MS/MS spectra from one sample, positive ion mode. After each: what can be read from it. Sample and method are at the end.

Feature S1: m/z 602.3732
87.0448 : 6% = C4H7O2+
89.0604 : 30% = C4H9O2+
99.0446 : 100% = C5H7O2+
99.0811 : 7% = C6H11O+
113.0966 : 3%
117.0550 : 26% = C5H9O3+
133.0862 : 24% = C6H13O3+
143.1068 : 4%
161.0812 : 5% = C7H13O4+
177.1126 : 4%
585.3486 : 5% = C27H53O13+ loss of NH3
ID: Ion C27H56NO13+, likely [M+NH4]+ of C27H52O13; structure open. RT 248 s.

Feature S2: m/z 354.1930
99.0445 : 17% = C5H7O2+
135.0807 : 11% = C9H11O+
151.0759 : 11% = C9H11O2+
157.1015 : 12% = C12H13+
173.0966 : 12% = C12H13O+
185.1331 : 14% = C14H17+
187.1126 : 11% = C13H15O+
199.1122 : 10%
203.1071 : 11% = C13H15O2+
213.1278 : 10% = C15H17O+
215.1073 : 11%
217.1225 : 17% = C14H17O2+
227.1433 : 17% = C16H19O+
231.1019 : 14%
231.1382 : 19% = C15H19O2+
241.1223 : 14% = C16H17O2+
245.1184 : 11% = C15H17O3+
245.1538 : 20% = C16H21O2+
255.1387 : 16% = C17H19O2+ loss of CH9NO4
259.0977 : 12% = C15H15O4+ loss of C3H13NO2
259.1334 : 27% = C16H19O3+ loss of C2H9NO3
273.1493 : 45% = C17H21O3+ loss of CH7NO3
273.1848 : 11%
277.1439 : 23% = C16H21O4+ loss of C2H7NO2
283.1329 : 13% = C18H19O3+ loss of H9NO3
291.1236 : 19% = C16H19O5+ loss of C2H9NO
291.1594 : 43% = C17H23O4+ loss of CH5NO2
301.1440 : 32% = C18H21O4+ loss of 2 H2O + NH3
301.1807 : 14%
305.1387 : 11% = C17H21O5+ loss of CH7NO
319.1185 : 22%
319.1547 : 100% = C18H23O5+ loss of H2O + NH3
319.1910 : 18%
337.1276 : 23%
337.1653 : 65% = C18H25O6+ loss of NH3
337.2017 : 12%
ID: Ion C18H28NO6+, likely [M+NH4]+ of C18H24O6; structure open. RT 250 s.

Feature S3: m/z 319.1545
81.0707 : 11% = C6H9+
107.0862 : 11% = C8H11+
119.0858 : 14% = C9H11+
135.0809 : 15% = C9H11O+
145.1017 : 12% = C11H13+
157.1012 : 16% = C12H13+
159.0814 : 11% = C11H11O+
161.0966 : 14% = C11H13O+
171.1176 : 12% = C13H15+
173.0972 : 12% = C12H13O+
175.1119 : 24% = C12H15O+
185.0968 : 12% = C13H13O+
185.1331 : 12% = C14H17+
203.1075 : 13% = C13H15O2+
213.0916 : 12% = C14H13O2+
213.1279 : 19% = C15H17O+
215.1074 : 11% = C14H15O2+
217.0862 : 12% = C13H13O3+
217.1214 : 13%
227.1076 : 12% = C15H15O2+ loss of C3H8O3
227.1423 : 15%
231.1016 : 15% = C14H15O3+ loss of C4H8O2
231.1379 : 14% = C15H19O2+ loss of C3H4O3
241.1227 : 18% = C16H17O2+ loss of C2H6O3
245.1188 : 11% = C15H17O3+ loss of C3H6O2
245.1549 : 12% = C16H21O2+ loss of C2H2O3
255.1380 : 19% = C17H19O2+ loss of CH2O2 + H2O
259.0956 : 14%
259.1337 : 22% = C16H19O3+ loss of C2H4O2
273.1138 : 18% = C16H17O4+ loss of C2H6O
273.1495 : 42% = C17H21O3+ loss of CH2O2
283.1338 : 15% = C18H19O3+ loss of 2 H2O
301.1079 : 38%
301.1445 : 42% = C18H21O4+ loss of H2O
301.1802 : 19%
319.1544 : 100% = C18H23O5+ (precursor)
ID: Composition C18H23O5+; not identified further. RT 255 s.

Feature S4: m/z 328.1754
105.0705 : 13% = C8H9+
107.0860 : 15% = C8H11+
119.0859 : 16% = C9H11+
121.1016 : 13% = C9H13+
133.1017 : 14% = C10H13+
145.1023 : 20% = C11H13+
147.1169 : 13% = C11H15+
149.0970 : 14% = C10H13O+
159.1171 : 17% = C12H15+
161.0963 : 13% = C11H13O+
163.1120 : 13% = C11H15O+
171.1173 : 13% = C13H15+
173.0967 : 13% = C12H13O+
175.1121 : 14% = C12H15O+
177.0914 : 21% = C11H13O2+
187.1120 : 32% = C13H15O+
191.1069 : 30% = C12H15O2+
205.1231 : 32% = C13H17O2+
215.1072 : 32% = C14H15O2+
219.1024 : 19% = C13H15O3+
219.1381 : 34% = C14H19O2+
229.1224 : 14% = C15H17O2+ loss of CH9NO4
233.1174 : 52% = C14H17O3+ loss of C2H9NO3
243.1019 : 13% = C15H15O3+ loss of CH11NO3
247.1333 : 46% = C15H19O3+ loss of CH7NO3
247.1701 : 23%
249.1495 : 14% = C15H21O3+ loss of CH5NO3
251.1278 : 35% = C14H19O4+ loss of C2H7NO2
261.1117 : 21%
265.1434 : 69% = C15H21O4+ loss of CH5NO2
275.1284 : 39% = C16H19O4+ loss of 2 H2O + NH3
275.1649 : 30%
279.1230 : 52% = C15H19O5+ loss of CH7NO
293.1389 : 100% = C16H21O5+ loss of H2O + NH3
293.1749 : 40%
311.1495 : 71% = C16H23O6+ loss of NH3
ID: Ion C16H26NO6+, likely [M+NH4]+ of C16H22O6; structure open. RT 252 s.

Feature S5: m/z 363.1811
97.0659 : 17% = C6H9O+
105.0708 : 21% = C8H9+
107.0865 : 17% = C8H11+
119.0858 : 23% = C9H11+
137.0606 : 17% = C8H9O2+
145.1008 : 22% = C11H13+
157.1021 : 17% = C12H13+
159.0818 : 17% = C11H11O+
159.1177 : 18% = C12H15+
161.0963 : 23% = C11H13O+
171.1181 : 19% = C13H15+
173.0960 : 23% = C12H13O+
189.0920 : 17% = C12H13O2+
201.1289 : 17% = C14H17O+
211.1119 : 23% = C15H15O+
215.1071 : 21% = C14H15O2+
229.1219 : 24%
243.1028 : 17% = C15H15O3+
243.1392 : 24% = C16H19O2+
257.1178 : 23% = C16H17O3+
257.1549 : 27% = C17H21O2+
267.1386 : 18% = C18H19O2+ loss of C2H8O4
271.1342 : 23% = C17H19O3+ loss of C3H8O3
271.1689 : 22%
281.1552 : 28% = C19H21O2+ loss of CH6O4
285.1144 : 27% = C17H17O4+ loss of C3H10O2
285.1450 : 27%
299.1296 : 20% = C18H19O4+ loss of C2H8O2
299.1660 : 42% = C19H23O3+ loss of CH2O2 + H2O
303.1611 : 24% = C18H23O4+ loss of C2H4O2
317.1401 : 25% = C18H21O5+ loss of C2H6O
317.1765 : 48% = C19H25O4+ loss of CH2O2
327.1606 : 39% = C20H23O4+ loss of 2 H2O
345.1343 : 32%
345.1715 : 75% = C20H25O5+ loss of H2O
363.1813 : 100% = C20H27O6+ (precursor)
ID: Composition C20H27O6+; not identified further. RT 250 s.

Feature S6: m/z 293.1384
93.0705 : 17% = C7H9+
107.0860 : 18% = C8H11+
119.0858 : 20% = C9H11+
121.1017 : 16% = C9H13+
123.0811 : 18% = C8H11O+
133.1013 : 22% = C10H13+
135.0810 : 18% = C9H11O+
145.1017 : 24% = C11H13+
159.0807 : 22% = C11H11O+
159.1169 : 27% = C12H15+
161.0964 : 19% = C11H13O+
173.0965 : 31% = C12H13O+
173.1329 : 19% = C13H17+
175.1122 : 19% = C12H15O+
187.1122 : 45% = C13H15O+
189.1274 : 18% = C13H17O+
191.1063 : 17%
201.0916 : 20% = C13H13O2+ loss of C3H8O3
201.1277 : 33% = C14H17O+ loss of C2H4O4
205.0859 : 18% = C12H13O3+ loss of C4H8O2
205.1219 : 24%
215.1073 : 43% = C14H15O2+ loss of C2H6O3
215.1435 : 16% = C15H19O+ loss of CH2O4
219.1017 : 20% = C13H15O3+ loss of C3H6O2
219.1378 : 22% = C14H19O2+ loss of C2H2O3
229.1228 : 39% = C15H17O2+ loss of CH2O2 + H2O
233.0813 : 21% = C13H13O4+ loss of C3H8O
233.1177 : 41% = C14H17O3+ loss of C2H4O2
233.1537 : 19%
247.1333 : 46% = C15H19O3+ loss of CH2O2
247.1691 : 19%
257.1177 : 23% = C16H17O3+ loss of 2 H2O
275.0930 : 20%
275.1286 : 78% = C16H19O4+ loss of H2O
275.1645 : 37%
293.1385 : 100% = C16H21O5+ (precursor)
ID: Composition C16H21O5+; not identified further. RT 252 s.

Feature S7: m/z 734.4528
81.0706 : 6% = C6H9+
87.0447 : 13% = C4H7O2+
89.0604 : 66% = C4H9O2+
99.0447 : 100% = C5H7O2+
99.0810 : 13% = C6H11O+
133.0862 : 45% = C6H13O3+
143.0707 : 5% = C7H11O3+
143.1069 : 6% = C8H15O2+
177.1124 : 10% = C8H17O4+
187.1336 : 5% = C10H19O3+
ID: Ion C33H68NO16+, likely [M+NH4]+ of C33H64O16; structure open. RT 248 s.

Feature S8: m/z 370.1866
109.0653 : 15% = C7H9O+
119.0863 : 16% = C9H11+
121.1016 : 15% = C9H13+
135.0810 : 17% = C9H11O+
145.1016 : 18% = C11H13+
151.0759 : 17% = C9H11O2+
159.1173 : 15% = C12H15+
173.0962 : 17% = C12H13O+
177.0910 : 19% = C11H13O2+
187.1124 : 17% = C13H15O+
191.1072 : 17% = C12H15O2+
201.1281 : 16% = C14H17O+
215.1075 : 21%
229.1230 : 26% = C15H17O2+
243.1385 : 15% = C16H19O2+
245.1539 : 16% = C16H21O2+
247.1332 : 25% = C15H19O3+
257.1179 : 21% = C16H17O3+
261.1129 : 17% = C15H17O4+
261.1498 : 26% = C16H21O3+
271.1337 : 23% = C17H19O3+ loss of CH9NO4
271.1697 : 25%
275.1281 : 37% = C16H19O4+ loss of C2H9NO3
275.1642 : 22% = C17H23O3+ loss of CH5NO4
289.1437 : 39% = C17H21O4+ loss of CH7NO3
289.1800 : 25%
293.1391 : 22% = C16H21O5+ loss of C2H7NO2
303.1241 : 25% = C17H19O5+ loss of CH9NO2
307.1547 : 58% = C17H23O5+ loss of CH5NO2
317.1388 : 37% = C18H21O5+ loss of 2 H2O + NH3
317.1757 : 49%
321.1348 : 25% = C17H21O6+ loss of CH7NO
335.1494 : 100% = C18H23O6+ loss of H2O + NH3
335.1860 : 59%
353.1601 : 42% = C18H25O7+ loss of NH3
353.1969 : 17%
ID: Ion C18H28NO7+, likely [M+NH4]+ of C18H24O7; structure open. RT 249 s.

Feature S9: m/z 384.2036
107.0860 : 20% = C8H11+
119.0864 : 22% = C9H11+
145.1023 : 19% = C11H13+
159.1172 : 22% = C12H15+
173.0973 : 17% = C12H13O+
177.0924 : 17% = C11H13O2+
187.1130 : 17% = C13H15O+
191.1077 : 18% = C12H15O2+
201.1285 : 17% = C14H17O+
229.1230 : 28%
243.1388 : 25% = C16H19O2+
247.1337 : 19% = C15H19O3+
257.1558 : 19% = C17H21O2+
261.1487 : 21% = C16H21O3+
271.1344 : 24% = C17H19O3+
275.1294 : 25% = C16H19O4+
275.1655 : 19% = C17H23O3+
285.1503 : 29% = C18H21O3+ loss of CH9NO4
285.1865 : 24%
289.1088 : 18% = C16H17O5+ loss of C3H13NO2
289.1453 : 40% = C17H21O4+ loss of C2H9NO3
303.1605 : 55% = C18H23O4+ loss of CH7NO3
303.1968 : 24%
307.1562 : 29% = C17H23O5+ loss of C2H7NO2
313.1813 : 21%
317.1397 : 18% = C18H21O5+ loss of CH9NO2
321.1350 : 25% = C17H21O6+ loss of C2H9NO
321.1717 : 46% = C18H25O5+ loss of CH5NO2
331.1557 : 59% = C19H23O5+ loss of 2 H2O + NH3
331.1922 : 39%
335.1504 : 22% = C18H23O6+ loss of CH7NO
349.1288 : 28%
349.1661 : 100% = C19H25O6+ loss of H2O + NH3
349.2032 : 50%
367.1385 : 23%
367.1769 : 45% = C19H27O7+ loss of NH3
ID: Ion C19H30NO7+, likely [M+NH4]+ of C19H26O7; structure open. RT 249 s.

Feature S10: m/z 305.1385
107.0862 : 12% = C8H11+
131.0860 : 11% = C10H11+
135.0807 : 15% = C9H11O+
143.0860 : 12% = C11H11+
145.1017 : 14% = C11H13+
157.1017 : 15% = C12H13+
161.0965 : 13% = C11H13O+
171.1173 : 16% = C13H15+
173.1330 : 15% = C13H17+
175.1115 : 18% = C12H15O+
185.0972 : 17% = C13H13O+
185.1332 : 13% = C14H17+
189.0917 : 13% = C12H13O2+
199.1118 : 19% = C14H15O+
202.1214 : 15%
203.1072 : 13% = C13H15O2+
213.0916 : 14% = C14H13O2+ loss of C3H8O3
213.1276 : 17% = C15H17O+ loss of C2H4O4
217.1220 : 19%
227.1074 : 17% = C15H15O2+ loss of C2H6O3
227.1434 : 13% = C16H19O+ loss of CH2O4
231.1026 : 14% = C14H15O3+ loss of C3H6O2
231.1380 : 15% = C15H19O2+ loss of C2H2O3
241.1226 : 23% = C16H17O2+ loss of CH2O2 + H2O
241.1603 : 16%
243.1383 : 12% = C16H19O2+ loss of CH2O3
245.0810 : 16% = C14H13O4+ loss of C3H8O
245.1172 : 32% = C15H17O3+ loss of C2H4O2
245.1532 : 19%
259.1341 : 33% = C16H19O3+ loss of CH2O2
259.1687 : 25%
269.1541 : 18%
287.0924 : 21%
287.1290 : 47% = C17H19O4+ loss of H2O
287.1650 : 36%
305.1381 : 100% = C17H21O5+ (precursor)
ID: Composition C17H21O5+; not identified further. May be an in-source fragment. RT 253 s.

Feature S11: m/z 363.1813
93.0706 : 21% = C7H9+
95.0865 : 26% = C7H11+
105.0705 : 30% = C8H9+
107.0860 : 25% = C8H11+
119.0862 : 23% = C9H11+
121.0653 : 20% = C8H9O+
123.0810 : 21% = C8H11O+
133.1017 : 25% = C10H13+
135.0810 : 27% = C9H11O+
157.1019 : 20% = C12H13+
159.1173 : 22% = C12H15+
161.0962 : 24% = C11H13O+
175.0761 : 22% = C11H11O2+
185.0965 : 20% = C13H13O+
189.0917 : 20% = C12H13O2+
203.1076 : 20% = C13H15O2+
211.1123 : 20% = C15H15O+
215.1069 : 28% = C14H15O2+
229.1223 : 26% = C15H17O2+
243.1387 : 27% = C16H19O2+
257.1186 : 25% = C16H17O3+
257.1538 : 29% = C17H21O2+
281.1541 : 20% = C19H21O2+ loss of CH6O4
285.1134 : 20% = C17H17O4+ loss of C3H10O2
285.1494 : 38% = C18H21O3+ loss of C2H6O3
299.1288 : 23% = C18H19O4+ loss of C2H8O2
299.1651 : 50% = C19H23O3+ loss of CH2O2 + H2O
303.1602 : 25% = C18H23O4+ loss of C2H4O2
317.1394 : 22% = C18H21O5+ loss of C2H6O
317.1759 : 42% = C19H25O4+ loss of CH2O2
327.1600 : 43% = C20H23O4+ loss of 2 H2O
327.1974 : 20%
345.1334 : 26%
345.1702 : 81% = C20H25O5+ loss of H2O
345.2073 : 28%
363.1801 : 100% = C20H27O6+ (precursor)
ID: Composition C20H27O6+; not identified further. RT 255 s.

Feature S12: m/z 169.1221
79.0550 : 6% = C6H7+ loss of C4H10O2
81.0706 : 39% = C6H9+ loss of C4H8O2
85.0655 : 26% = C5H9O+ loss of C5H8O
91.0549 : 14% = C7H7+ loss of C3H10O2
93.0705 : 100% = C7H9+ loss of C3H8O2
95.0498 : 6% = C6H7O+ loss of C4H10O
95.0861 : 4%
105.0705 : 18% = C8H9+ loss of C2H8O2
107.0861 : 39% = C8H11+ loss of C2H6O2
109.0653 : 8% = C7H9O+ loss of C3H8O
109.1017 : 11% = C8H13+ loss of C2H4O2
111.0809 : 20% = C7H11O+ loss of C3H6O
123.0809 : 5% = C8H11O+ loss of C2H6O
123.1172 : 13% = C9H15+ loss of CH2O2
133.1015 : 77% = C10H13+ loss of 2 H2O
151.1120 : 54% = C10H15O+ loss of H2O
169.1226 : 25% = C10H17O2+ (precursor)
ID: Composition C10H17O2+; not identified further. RT 250 s.

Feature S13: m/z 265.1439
81.0706 : 15% = C6H9+
93.0705 : 17% = C7H9+
95.0862 : 14% = C7H11+
105.0703 : 21% = C8H9+
107.0862 : 19% = C8H11+
109.0650 : 19% = C7H9O+
109.1019 : 14% = C8H13+
119.0856 : 24% = C9H11+
121.1017 : 18% = C9H13+
131.0858 : 23% = C10H11+
133.1013 : 28% = C10H13+
135.0801 : 20% = C9H11O+
145.1015 : 33% = C11H13+
159.0804 : 21% = C11H11O+
159.1171 : 43% = C12H15+
161.0962 : 24% = C11H13O+
163.0757 : 20% = C10H11O2+
163.1120 : 21% = C11H15O+
173.0961 : 20% = C12H13O+ loss of C3H8O3
173.1328 : 37% = C13H17+ loss of C2H4O4
177.0914 : 27% = C11H13O2+ loss of C4H8O2
177.1277 : 21% = C12H17O+ loss of C3H4O3
187.1118 : 30% = C13H15O+ loss of C2H6O3
191.0708 : 15% = C11H11O3+ loss of C4H10O
191.1070 : 26% = C12H15O2+ loss of C3H6O2
191.1432 : 22% = C13H19O+ loss of C2H2O3
201.1275 : 49% = C14H17O+ loss of CH2O2 + H2O
205.0860 : 45% = C12H13O3+ loss of C3H8O
205.1224 : 53% = C13H17O2+ loss of C2H4O2
219.1027 : 25% = C13H15O3+ loss of C2H6O
219.1381 : 69% = C14H19O2+ loss of CH2O2
229.1224 : 30% = C15H17O2+ loss of 2 H2O
233.1184 : 16% = C14H17O3+ loss of CH4O
247.0968 : 21%
247.1329 : 82% = C15H19O3+ loss of H2O
265.1441 : 100% = C15H21O4+ (precursor)
ID: Composition C15H21O4+; not identified further. RT 259 s.

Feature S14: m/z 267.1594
81.0707 : 28% = C6H9+
93.0706 : 23% = C7H9+
95.0861 : 28% = C7H11+
105.0704 : 34% = C8H9+
107.0859 : 42% = C8H11+
109.0651 : 24% = C7H9O+
109.1017 : 26% = C8H13+
119.0859 : 52% = C9H11+
121.1018 : 31% = C9H13+
123.0810 : 22% = C8H11O+
131.0861 : 21% = C10H11+
133.1014 : 54% = C10H13+
145.1022 : 26% = C11H13+
147.0807 : 31% = C10H11O+
147.1171 : 32% = C11H15+
159.1173 : 22% = C12H15+
161.0965 : 54% = C11H13O+
161.1327 : 42% = C12H17+
163.1122 : 28% = C11H15O+
165.0913 : 25% = C10H13O2+
171.1171 : 23% = C13H15+ loss of C2H8O4
175.1118 : 37% = C12H15O+ loss of C3H8O3
175.1489 : 22% = C13H19+ loss of C2H4O4
179.1066 : 28% = C11H15O2+ loss of C4H8O2
189.0915 : 42% = C12H13O2+ loss of C3H10O2
189.1279 : 48% = C13H17O+ loss of C2H6O3
193.1229 : 25% = C12H17O2+ loss of C3H6O2
203.1437 : 59% = C14H19O+ loss of CH2O2 + H2O
207.1017 : 48% = C12H15O3+ loss of C3H8O
207.1380 : 36% = C13H19O2+ loss of C2H4O2
221.1177 : 37% = C13H17O3+ loss of C2H6O
221.1531 : 55%
231.1384 : 60% = C15H19O2+ loss of 2 H2O
249.1131 : 30%
249.1493 : 100% = C15H21O3+ loss of H2O
267.1597 : 60% = C15H23O4+ (precursor)
ID: Composition C15H23O4+; not identified further. RT 254 s.

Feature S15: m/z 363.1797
81.0705 : 21% = C6H9+
95.0499 : 21% = C6H7O+
95.0862 : 19% = C7H11+
107.0861 : 19% = C8H11+
119.0859 : 22% = C9H11+
121.1014 : 22% = C9H13+
123.0810 : 17% = C8H11O+
135.0808 : 23% = C9H11O+
145.1014 : 23% = C11H13+
157.1012 : 23% = C12H13+
159.1171 : 29% = C12H15+
163.0755 : 20% = C10H11O2+
173.0969 : 19% = C12H13O+
215.1071 : 19% = C14H15O2+
229.1229 : 23% = C15H17O2+
239.1437 : 17% = C17H19O+
243.1381 : 18% = C16H19O2+
257.1185 : 21% = C16H17O3+
257.1540 : 30% = C17H21O2+
259.0974 : 21% = C15H15O4+
271.1336 : 21% = C17H19O3+ loss of C3H8O3
271.1693 : 25% = C18H23O2+ loss of C2H4O4
281.1542 : 20% = C19H21O2+ loss of CH6O4
285.1133 : 24% = C17H17O4+ loss of C3H10O2
285.1493 : 24% = C18H21O3+ loss of C2H6O3
299.1279 : 19% = C18H19O4+ loss of C2H8O2
299.1645 : 28% = C19H23O3+ loss of CH2O2 + H2O
303.1597 : 27% = C18H23O4+ loss of C2H4O2
317.1759 : 25% = C19H25O4+ loss of CH2O2
327.1601 : 36% = C20H23O4+ loss of 2 H2O
327.1970 : 22%
331.2013 : 30%
345.1328 : 25%
345.1712 : 75% = C20H25O5+ loss of H2O
345.2076 : 23%
363.1800 : 100% = C20H27O6+ (precursor)
ID: Composition C20H27O6+; not identified further. RT 262 s.

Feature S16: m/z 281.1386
95.0861 : 12% = C7H11+
105.0705 : 12% = C8H9+
107.0860 : 17% = C8H11+
109.1019 : 12% = C8H13+
119.0860 : 25% = C9H11+
121.1017 : 14% = C9H13+
123.0812 : 16% = C8H11O+
131.0860 : 12% = C10H11+
133.1012 : 20% = C10H13+
135.0805 : 13% = C9H11O+
135.1170 : 35% = C10H15+
145.1018 : 12% = C11H13+
147.1169 : 24% = C11H15+
157.1015 : 21% = C12H13+
159.1176 : 12% = C12H15+
161.0962 : 27% = C11H13O+
161.1327 : 14% = C12H17+
165.0916 : 12% = C10H13O2+
171.1173 : 17% = C13H15+
175.1120 : 31% = C12H15O+
179.1075 : 14% = C11H15O2+
185.0963 : 11% = C13H13O+ loss of C2H8O4
189.0913 : 16% = C12H13O2+ loss of C3H8O3
189.1278 : 26% = C13H17O+ loss of C2H4O4
193.1226 : 17% = C12H17O2+ loss of C3H4O3
203.1071 : 55% = C13H15O2+ loss of C2H6O3
207.1012 : 13%
207.1378 : 19% = C13H19O2+ loss of C2H2O3
217.1229 : 39% = C14H17O2+ loss of CH2O2 + H2O
221.1173 : 76% = C13H17O3+ loss of C2H4O2
235.1333 : 49% = C14H19O3+ loss of CH2O2
245.1176 : 21% = C15H17O3+ loss of 2 H2O
249.1124 : 13% = C14H17O4+ loss of CH4O
263.1285 : 100% = C15H19O4+ loss of H2O
263.1646 : 17%
281.1387 : 42% = C15H21O5+ (precursor)
ID: Ion C15H21O5+, likely [M+H]+ of C15H20O5; structure open. RT 251 s.

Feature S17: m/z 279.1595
105.0703 : 25% = C8H9+
107.0861 : 23% = C8H11+
119.0861 : 24% = C9H11+
121.1018 : 19% = C9H13+
131.0861 : 34% = C10H11+
133.1013 : 19% = C10H13+
135.0809 : 23% = C9H11O+
145.1017 : 35% = C11H13+
147.0806 : 19% = C10H11O+
147.1174 : 22% = C11H15+
149.0965 : 21% = C10H13O+
159.0806 : 26% = C11H11O+
159.1165 : 41%
161.0966 : 22% = C11H13O+
163.0757 : 24% = C10H11O2+
163.1119 : 20% = C11H15O+
173.0965 : 37% = C12H13O+
173.1324 : 39% = C13H17+
175.1119 : 26% = C12H15O+
177.0914 : 22% = C11H13O2+
187.1126 : 37% = C13H15O+ loss of C3H8O3
191.1075 : 37% = C12H15O2+ loss of C4H8O2
201.0917 : 31% = C13H13O2+ loss of C3H10O2
201.1283 : 39% = C14H17O+ loss of C2H6O3
205.0865 : 25% = C12H13O3+ loss of C4H10O
205.1223 : 30% = C13H17O2+ loss of C3H6O2
215.1073 : 31% = C14H15O2+ loss of C2H8O2
215.1431 : 34% = C15H19O+ loss of CH2O2 + H2O
219.1025 : 47% = C13H15O3+ loss of C3H8O
219.1381 : 43% = C14H19O2+ loss of C2H4O2
233.1177 : 50% = C14H17O3+ loss of C2H6O
233.1539 : 44% = C15H21O2+ loss of CH2O2
247.1344 : 19% = C15H19O3+ loss of CH4O
261.1134 : 70%
261.1492 : 79% = C16H21O3+ loss of H2O
279.1594 : 100% = C16H23O4+ (precursor)
ID: Composition C16H23O4+; not identified further. RT 256 s.

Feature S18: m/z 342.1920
119.0862 : 16% = C9H11+
145.1017 : 15% = C11H13+
147.1175 : 15% = C11H15+
149.0968 : 13% = C10H13O+
157.1018 : 14% = C12H13+
159.1170 : 18% = C12H15+
161.0964 : 15% = C11H13O+
173.0968 : 15% = C12H13O+
173.1332 : 16% = C13H17+
187.1126 : 14% = C13H15O+
201.0908 : 17%
201.1281 : 17% = C14H17O+
203.1067 : 32%
205.1232 : 15% = C13H17O2+
215.1077 : 16% = C14H15O2+
219.1026 : 14%
219.1390 : 23% = C14H19O2+
229.1226 : 25% = C15H17O2+
233.1175 : 24% = C14H17O3+
233.1541 : 22% = C15H21O2+
243.1374 : 25%
247.1328 : 30% = C15H19O3+ loss of C2H9NO3
261.1493 : 51% = C16H21O3+ loss of CH7NO3
265.1445 : 23% = C15H21O4+ loss of C2H7NO2
275.1284 : 25% = C16H19O4+ loss of CH9NO2
279.1235 : 18% = C15H19O5+ loss of C2H9NO
279.1599 : 44% = C16H23O4+ loss of CH5NO2
289.1443 : 46% = C17H21O4+ loss of 2 H2O + NH3
289.1798 : 14%
293.1028 : 24%
293.1391 : 24% = C16H21O5+ loss of CH7NO
307.1183 : 24%
307.1549 : 100% = C17H23O5+ loss of H2O + NH3
307.1914 : 24%
325.1283 : 31%
325.1653 : 58% = C17H25O6+ loss of NH3
ID: Ion C17H28NO6+, likely [M+NH4]+ of C17H24O6; structure open. RT 254 s.

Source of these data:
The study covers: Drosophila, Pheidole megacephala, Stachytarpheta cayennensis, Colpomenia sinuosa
Instrument: Q Exactive
Preparation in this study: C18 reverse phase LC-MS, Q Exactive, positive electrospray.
Material: seawater dissolved organic matter
Extract: methanol (100%)
Latitude and longitude as deposited: 21.59 N, 157.96 W
Method: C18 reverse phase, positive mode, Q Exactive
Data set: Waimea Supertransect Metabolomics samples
